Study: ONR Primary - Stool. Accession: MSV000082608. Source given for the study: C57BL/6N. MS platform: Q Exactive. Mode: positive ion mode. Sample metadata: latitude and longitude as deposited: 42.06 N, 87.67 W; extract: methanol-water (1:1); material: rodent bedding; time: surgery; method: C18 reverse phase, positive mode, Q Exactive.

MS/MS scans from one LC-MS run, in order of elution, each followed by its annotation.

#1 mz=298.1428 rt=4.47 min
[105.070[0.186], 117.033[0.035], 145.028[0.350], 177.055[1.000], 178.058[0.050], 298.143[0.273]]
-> Assigned ions: 177.055 C10H9O3+, 145.028 C9H5O2+, 105.070 C8H9+. Composition C18H20NO3+; not identified further. Class: Cinnamic acids and derivatives. Estimated probability 1.00.

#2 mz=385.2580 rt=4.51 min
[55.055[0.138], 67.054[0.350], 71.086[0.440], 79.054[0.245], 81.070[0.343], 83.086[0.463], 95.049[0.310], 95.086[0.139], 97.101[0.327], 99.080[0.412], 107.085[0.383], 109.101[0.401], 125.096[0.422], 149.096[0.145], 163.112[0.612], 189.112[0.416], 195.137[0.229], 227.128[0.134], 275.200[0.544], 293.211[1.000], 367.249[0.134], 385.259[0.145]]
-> Fragment formulas: 293.211 C18H29O3+, 275.200 C18H27O2+, 163.112 C11H15O+, 125.096 C8H13O+, 83.086 C6H11+, 71.086 C5H11+. Composition C21H37O6+; not identified further. Estimated probability 0.98.

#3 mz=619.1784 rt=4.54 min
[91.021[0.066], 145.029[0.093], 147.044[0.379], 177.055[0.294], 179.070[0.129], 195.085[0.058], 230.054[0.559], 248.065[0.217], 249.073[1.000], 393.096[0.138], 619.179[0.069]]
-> Not annotated.

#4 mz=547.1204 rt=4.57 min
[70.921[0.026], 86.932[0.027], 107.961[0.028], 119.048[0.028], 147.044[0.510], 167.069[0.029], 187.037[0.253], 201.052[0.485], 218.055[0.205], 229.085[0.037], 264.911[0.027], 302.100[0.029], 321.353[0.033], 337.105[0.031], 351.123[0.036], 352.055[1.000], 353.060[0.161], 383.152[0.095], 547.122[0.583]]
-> Peaks explained: 201.052 C10H10NaO3+, 187.037 C9H8NaO3+, 147.044 C9H7O2+. C27H24NaO11+; most likely C27H24O11 as [M+Na]+. No structure assigned. Estimated probability 0.96.

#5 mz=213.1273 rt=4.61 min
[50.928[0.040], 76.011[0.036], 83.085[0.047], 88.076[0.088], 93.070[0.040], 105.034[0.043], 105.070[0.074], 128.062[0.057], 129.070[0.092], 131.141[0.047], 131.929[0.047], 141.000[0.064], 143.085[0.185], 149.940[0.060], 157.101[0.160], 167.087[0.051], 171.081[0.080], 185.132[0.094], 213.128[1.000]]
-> Fragments: 185.132 C14H17+, 157.101 C12H13+, 143.085 C11H11+. Composition C15H17O+; not identified further. Estimated probability 0.99.

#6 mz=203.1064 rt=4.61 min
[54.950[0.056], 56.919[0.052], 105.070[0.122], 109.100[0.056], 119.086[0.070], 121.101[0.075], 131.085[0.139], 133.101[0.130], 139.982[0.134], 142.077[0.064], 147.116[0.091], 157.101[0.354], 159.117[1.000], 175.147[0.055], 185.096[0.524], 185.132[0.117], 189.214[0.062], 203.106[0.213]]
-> Peaks explained: 185.096 C13H13O+, 159.117 C12H15+, 157.101 C12H13+. Composition C13H15O2+; not identified further. Estimated probability 1.00.

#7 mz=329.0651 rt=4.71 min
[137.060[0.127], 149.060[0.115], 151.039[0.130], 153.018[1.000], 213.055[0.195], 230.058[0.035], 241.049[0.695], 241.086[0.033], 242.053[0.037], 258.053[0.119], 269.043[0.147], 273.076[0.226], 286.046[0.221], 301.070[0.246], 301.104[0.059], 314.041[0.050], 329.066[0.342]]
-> Fragment formulas: 301.070 C16H13O6+, 273.076 C15H13O5+, 241.049 C14H9O4+, 213.055 C13H9O3+, 153.018 C7H5O4+, 151.039 C8H7O3+. Composition C17H13O7+; not identified further. Estimated probability 1.00.

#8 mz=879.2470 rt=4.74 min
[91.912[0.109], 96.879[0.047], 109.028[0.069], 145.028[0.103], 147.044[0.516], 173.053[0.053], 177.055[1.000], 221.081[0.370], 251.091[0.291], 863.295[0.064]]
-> Unknown.

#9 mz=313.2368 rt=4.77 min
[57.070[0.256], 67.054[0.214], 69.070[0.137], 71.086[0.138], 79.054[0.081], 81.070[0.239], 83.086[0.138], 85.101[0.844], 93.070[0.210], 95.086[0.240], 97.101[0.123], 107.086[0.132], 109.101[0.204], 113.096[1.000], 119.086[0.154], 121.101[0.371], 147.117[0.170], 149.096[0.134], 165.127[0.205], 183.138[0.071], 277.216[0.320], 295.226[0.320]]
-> Peaks explained: 277.216 C18H29O2+, 121.101 C9H13+, 113.096 C7H13O+, 85.101 C6H13+. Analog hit: FA 18:1;O2 | [M+H-H2O]+ | delta +15.9949 | +O. (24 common, 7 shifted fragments) That gives C18H33O4+. Probably an extra oxygen (hydroxylated or oxidized form); the site is not known. The scaffold is a hypothesis.

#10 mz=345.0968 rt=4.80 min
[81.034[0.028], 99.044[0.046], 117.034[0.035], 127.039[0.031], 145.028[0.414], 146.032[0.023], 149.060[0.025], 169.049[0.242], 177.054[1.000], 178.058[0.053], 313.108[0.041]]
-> Main product ions: 177.054 C10H9O3+, 169.049 C8H9O4+, 145.028 C9H5O2+. Ion formula probably C18H17O7+. Estimated probability 0.57.

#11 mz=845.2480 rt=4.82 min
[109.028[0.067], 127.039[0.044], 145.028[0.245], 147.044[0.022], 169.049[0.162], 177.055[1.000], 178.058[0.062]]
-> Peaks explained: 177.055 C10H9O3+, 145.028 C9H5O2+. Composition C40H45O20+; not identified further. Class: Carboxylic acids and derivatives. Estimated probability 0.92.

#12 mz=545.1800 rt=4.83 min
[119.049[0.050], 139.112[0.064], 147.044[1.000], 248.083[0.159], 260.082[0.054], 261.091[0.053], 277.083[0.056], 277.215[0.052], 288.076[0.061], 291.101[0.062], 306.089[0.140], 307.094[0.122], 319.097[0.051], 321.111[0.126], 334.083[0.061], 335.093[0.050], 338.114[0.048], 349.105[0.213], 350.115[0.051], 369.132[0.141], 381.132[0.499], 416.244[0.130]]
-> Assigned ions: 321.111 C20H17O4+, 319.097 C20H15O4+, 291.101 C19H15O3+, 261.091 C18H13O2+, 147.044 C9H7O2+, 139.112 C9H15O+. Composition C31H29O9+; not identified further. Estimated probability 0.92.

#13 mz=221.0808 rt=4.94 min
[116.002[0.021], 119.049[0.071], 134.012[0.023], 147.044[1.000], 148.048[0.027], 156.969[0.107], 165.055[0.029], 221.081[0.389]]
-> Fragments: 147.044 C9H7O2+, 119.049 C8H7O+. Composition C12H13O4+; not identified further. Estimated probability 1.00.

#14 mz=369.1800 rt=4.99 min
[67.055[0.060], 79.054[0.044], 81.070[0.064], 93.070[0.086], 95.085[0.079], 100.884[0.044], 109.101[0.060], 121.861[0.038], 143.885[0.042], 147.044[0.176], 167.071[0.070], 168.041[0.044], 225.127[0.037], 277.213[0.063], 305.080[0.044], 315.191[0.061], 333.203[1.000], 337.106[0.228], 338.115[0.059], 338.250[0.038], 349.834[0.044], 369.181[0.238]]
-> C18H31ClNaO4+; most likely C18H31ClO4 as [M+Na]+. No structure assigned. Estimated probability 0.93.

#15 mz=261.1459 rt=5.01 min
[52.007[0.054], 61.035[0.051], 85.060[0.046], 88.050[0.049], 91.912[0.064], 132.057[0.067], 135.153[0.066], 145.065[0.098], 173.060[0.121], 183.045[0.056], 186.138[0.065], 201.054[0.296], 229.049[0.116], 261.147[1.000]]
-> Unknown.

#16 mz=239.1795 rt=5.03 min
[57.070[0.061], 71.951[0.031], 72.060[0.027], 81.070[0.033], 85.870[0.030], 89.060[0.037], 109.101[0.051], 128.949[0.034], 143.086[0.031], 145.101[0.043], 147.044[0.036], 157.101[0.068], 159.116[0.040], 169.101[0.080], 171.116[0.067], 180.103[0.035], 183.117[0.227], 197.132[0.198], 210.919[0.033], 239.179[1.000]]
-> Assigned ions: 197.132 C15H17+, 183.117 C14H15+, 169.101 C13H13+. Composition C18H23+; not identified further. Estimated probability 1.00.
Chance of each structure for C18H24O [M+H-H2O]+: 8% CC12CCCC1c1ccc3c(c1CC2)CCC(O)C3; 8% CC12CCc3c(ccc4c3CCCC4)C1CCC2O; 84% not listed

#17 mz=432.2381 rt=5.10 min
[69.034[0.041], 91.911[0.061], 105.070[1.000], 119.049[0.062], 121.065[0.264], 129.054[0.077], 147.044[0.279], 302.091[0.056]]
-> Main product ions: 147.044 C9H7O2+, 105.070 C8H9+. Composition C24H34NO6+; not identified further. Estimated probability 1.00.

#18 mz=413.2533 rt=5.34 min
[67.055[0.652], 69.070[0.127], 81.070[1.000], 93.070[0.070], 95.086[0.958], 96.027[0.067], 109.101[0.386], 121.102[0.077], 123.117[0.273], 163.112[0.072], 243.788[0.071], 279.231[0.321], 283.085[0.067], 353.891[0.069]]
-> Fragment formulas: 95.086 C7H11+, 81.070 C6H9+, 67.055 C5H7+. C22H37O7+; most likely C22H36O7 as [M+H]+. No structure assigned. Estimated probability 0.93.

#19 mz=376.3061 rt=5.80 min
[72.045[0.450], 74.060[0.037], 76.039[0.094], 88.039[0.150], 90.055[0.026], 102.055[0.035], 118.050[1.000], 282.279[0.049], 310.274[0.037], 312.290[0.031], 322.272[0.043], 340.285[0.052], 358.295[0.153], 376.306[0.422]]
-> Assigned ions: 118.050 C4H8NO3+, 72.045 C3H6NO+. C20H42NO5+; most likely C20H41NO5 as [M+H]+. No structure assigned. Class: Carboxylic acids and derivatives. Estimated probability 0.99.
Chance of each structure for C20H41NO5 [M+H]+: 19% CCCCCCCCCCCCCCC(O)C(O)C(CO)NCC(=O)O (in silico); 81% not listed

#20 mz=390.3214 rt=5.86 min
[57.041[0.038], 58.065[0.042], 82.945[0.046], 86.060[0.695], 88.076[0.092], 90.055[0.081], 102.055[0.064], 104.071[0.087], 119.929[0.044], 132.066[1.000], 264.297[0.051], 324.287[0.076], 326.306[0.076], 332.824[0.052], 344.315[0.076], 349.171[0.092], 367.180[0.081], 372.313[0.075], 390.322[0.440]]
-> Assigned ions: 132.066 C5H10NO3+, 104.071 C4H10NO2+, 88.076 C4H10NO+, 86.060 C4H8NO+. C21H44NO5+; most likely C21H43NO5 as [M+H]+. No structure assigned. Estimated probability 0.94.

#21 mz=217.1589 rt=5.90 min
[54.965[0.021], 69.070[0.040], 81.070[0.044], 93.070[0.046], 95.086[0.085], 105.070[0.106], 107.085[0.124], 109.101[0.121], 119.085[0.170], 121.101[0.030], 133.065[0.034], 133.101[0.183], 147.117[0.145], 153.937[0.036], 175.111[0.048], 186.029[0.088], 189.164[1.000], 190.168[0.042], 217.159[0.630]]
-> Composition C15H21O+; not identified further. Estimated probability 0.98.

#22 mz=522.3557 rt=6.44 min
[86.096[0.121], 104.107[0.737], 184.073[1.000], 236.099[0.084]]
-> Peaks explained: 184.073 C5H15NO4P+, 104.107 C5H14NO+, 86.096 C5H12N+. Composition C26H53NO7P+; not identified further. Class: Glycerophospholipids. Estimated probability 1.00.

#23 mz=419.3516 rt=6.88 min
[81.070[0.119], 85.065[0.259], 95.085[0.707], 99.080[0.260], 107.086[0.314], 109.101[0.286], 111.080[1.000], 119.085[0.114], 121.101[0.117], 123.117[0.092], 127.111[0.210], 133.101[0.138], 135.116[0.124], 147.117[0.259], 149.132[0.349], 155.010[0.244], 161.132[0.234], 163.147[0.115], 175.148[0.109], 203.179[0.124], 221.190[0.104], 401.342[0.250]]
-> Composition C27H47O3+; not identified further. Estimated probability 0.99.

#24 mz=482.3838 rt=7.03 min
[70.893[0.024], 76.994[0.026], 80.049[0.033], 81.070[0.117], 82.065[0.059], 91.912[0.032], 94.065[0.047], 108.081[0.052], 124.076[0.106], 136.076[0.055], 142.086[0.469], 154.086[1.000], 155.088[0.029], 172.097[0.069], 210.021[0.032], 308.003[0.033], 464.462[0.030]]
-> Main product ions: 172.097 C8H14NO3+, 154.086 C8H12NO2+, 142.086 C7H12NO2+, 124.076 C7H10NO+, 82.065 C5H8N+, 81.070 C6H9+. Formula only (level 4): ion C28H52NO5+; adduct uncertain.

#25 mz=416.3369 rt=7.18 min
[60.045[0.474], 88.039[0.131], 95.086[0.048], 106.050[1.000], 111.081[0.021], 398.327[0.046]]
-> Fragments: 106.050 C3H8NO3+, 95.086 C7H11+, 88.039 C3H6NO2+, 60.045 C2H6NO+. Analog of 3-hydroxyhexadecanoyl serine (CCCCCCCCCCCCCC(O)CC(=O)NC(CO)C(=O)O); mass difference +56.0626, +C4H8. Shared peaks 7, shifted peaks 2. Likely C23H45NO5, observed as [M+H]+. Probably C4H8 more (longer chain); the site is not known.

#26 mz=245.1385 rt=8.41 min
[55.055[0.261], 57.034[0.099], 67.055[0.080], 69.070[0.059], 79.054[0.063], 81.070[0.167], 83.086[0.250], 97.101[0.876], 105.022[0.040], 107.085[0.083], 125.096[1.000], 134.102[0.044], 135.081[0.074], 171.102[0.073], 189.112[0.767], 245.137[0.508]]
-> Fragment formulas: 189.112 C9H17O4+, 125.096 C8H13O+, 97.101 C7H13+, 83.086 C6H11+, 81.070 C6H9+, 55.055 C4H7+. Composition C12H21O5+; not identified further. Estimated probability 1.00.

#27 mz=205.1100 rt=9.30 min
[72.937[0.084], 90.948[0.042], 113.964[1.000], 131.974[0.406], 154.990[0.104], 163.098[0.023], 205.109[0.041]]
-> No annotation.

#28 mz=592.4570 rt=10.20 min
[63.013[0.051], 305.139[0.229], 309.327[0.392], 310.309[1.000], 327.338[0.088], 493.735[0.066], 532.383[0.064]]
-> Composition C35H62NO6+; not identified further. Estimated probability 0.96.
